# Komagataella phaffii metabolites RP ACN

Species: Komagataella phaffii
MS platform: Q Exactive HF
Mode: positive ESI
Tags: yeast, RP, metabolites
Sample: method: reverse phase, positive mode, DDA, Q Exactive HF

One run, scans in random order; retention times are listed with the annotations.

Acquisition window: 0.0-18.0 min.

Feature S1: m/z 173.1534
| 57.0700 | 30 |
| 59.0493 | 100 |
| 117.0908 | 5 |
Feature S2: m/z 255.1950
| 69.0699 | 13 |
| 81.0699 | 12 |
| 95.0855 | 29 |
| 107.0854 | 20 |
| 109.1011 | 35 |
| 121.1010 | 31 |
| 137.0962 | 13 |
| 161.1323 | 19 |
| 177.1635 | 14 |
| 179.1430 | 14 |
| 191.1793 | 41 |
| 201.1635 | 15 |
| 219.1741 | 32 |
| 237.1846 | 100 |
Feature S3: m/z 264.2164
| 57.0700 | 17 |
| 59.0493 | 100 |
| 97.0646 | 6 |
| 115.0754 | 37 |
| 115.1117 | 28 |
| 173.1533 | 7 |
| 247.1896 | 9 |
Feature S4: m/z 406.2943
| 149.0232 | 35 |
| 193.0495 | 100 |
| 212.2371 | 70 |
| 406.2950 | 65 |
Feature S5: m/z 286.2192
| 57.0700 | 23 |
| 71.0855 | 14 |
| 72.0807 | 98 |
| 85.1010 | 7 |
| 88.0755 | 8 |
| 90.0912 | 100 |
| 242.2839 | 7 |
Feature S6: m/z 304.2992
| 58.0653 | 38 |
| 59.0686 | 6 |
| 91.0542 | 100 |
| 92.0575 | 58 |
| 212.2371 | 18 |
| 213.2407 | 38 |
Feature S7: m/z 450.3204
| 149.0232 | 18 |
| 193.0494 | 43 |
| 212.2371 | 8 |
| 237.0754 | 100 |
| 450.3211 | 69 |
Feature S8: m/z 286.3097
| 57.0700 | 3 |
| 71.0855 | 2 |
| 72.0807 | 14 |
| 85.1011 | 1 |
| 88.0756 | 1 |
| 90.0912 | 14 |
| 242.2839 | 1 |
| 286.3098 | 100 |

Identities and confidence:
S1 (173.1534): C10H21O2+; most likely C10H20O2 as [M+H]+. No structure assigned. It comes off at 694 s.
Ranked candidates for C10H20O2 [M+H]+: Heptanal propyleneglycol acetal, CCCCCCC1OCC(C)O1: 0.44; other: 0.56
Fragment ions: 57.0700: C4H9+; 59.0493: C3H7O+; 117.0908: C6H13O2+ (loss of C4H8)
S2 (255.1950): Composition C15H27O3+; not identified further. It comes off at 725 s.
Fragment ions: 69.0699: C5H9+; 81.0699: C6H9+; 95.0855: C7H11+; 107.0854: C8H11+; 109.1011: C8H13+; 121.1010: C9H13+; 137.0962: C9H13O+; 161.1323: C12H17+ (loss of C3H10O3); 177.1635: C13H21+ (loss of C2H6O3); 179.1430: C12H19O+ (loss of C3H8O2); 191.1793: C14H23+ (loss of CH2O2 + H2O); 201.1635: C15H21+ (loss of 3 H2O); 219.1741: C15H23O+ (loss of 2 H2O); 237.1846: C15H25O2+ (loss of H2O)
S3 (264.2164): C13H30NO4+; most likely C13H26O4 as [M+NH4]+. No structure assigned. It comes off at 721 s.
Fragment ions: 57.0700: C4H9+; 59.0493: C3H7O+; 97.0646: C6H9O+; 115.0754: C6H11O2+; 115.1117: C7H15O+; 173.1533: C10H21O2+ (loss of C3H9NO2); 247.1896: C13H27O4+ (loss of NH3)
S4 (406.2943): Best formula C24H39NO4 as [M+H]+; not identified further. It comes off at 667 s.
Fragment ions: 149.0232: C8H5O3+; 193.0495: C10H9O4+; 212.2371: C14H30N+; 406.2950: precursor
S5 (286.2192): Best formula C16H31NOS as [M+H]+; not identified further. It comes off at 711 s.
Fragment ions: 57.0700: C4H9+; 71.0855: C5H11+; 72.0807: C4H10N+; 85.1010: C6H13+; 88.0755: C4H10NO+; 90.0912: C4H12NO+
S6 (304.2992): Benzododecinium, CCCCCCCCCCCC[N+](C)(C)Cc1ccccc1 or a close isomer (C21H38N, [M]+). Class: Benzene and substituted derivatives. It comes off at 723 s.
Ranked candidates for C21H38N [M]+: Benzododecinium, CCCCCCCCCCCC[N+](C)(C)Cc1ccccc1: 0.99; other: 0.01
Fragment ions: 58.0653: C3H8N+; 91.0542: C7H7+; 212.2371: C14H30N+ (loss of C7H8)
S7 (450.3204): Level 4: C26H44NO5+. It comes off at 671 s.
Fragment ions: 149.0232: C8H5O3+; 193.0494: C10H9O4+; 212.2371: C14H30N+; 237.0754: C12H13O5+; 450.3211: precursor
S8 (286.3097): Composition C18H40NO+; not identified further. Class: Organonitrogen compounds. It comes off at 708 s.
Fragment ions: 57.0700: C4H9+; 71.0855: C5H11+; 72.0807: C4H10N+; 85.1011: C6H13+; 88.0756: C4H10NO+; 90.0912: C4H12NO+; 242.2839: C16H36N+ (loss of C2H4O); 286.3098: precursor
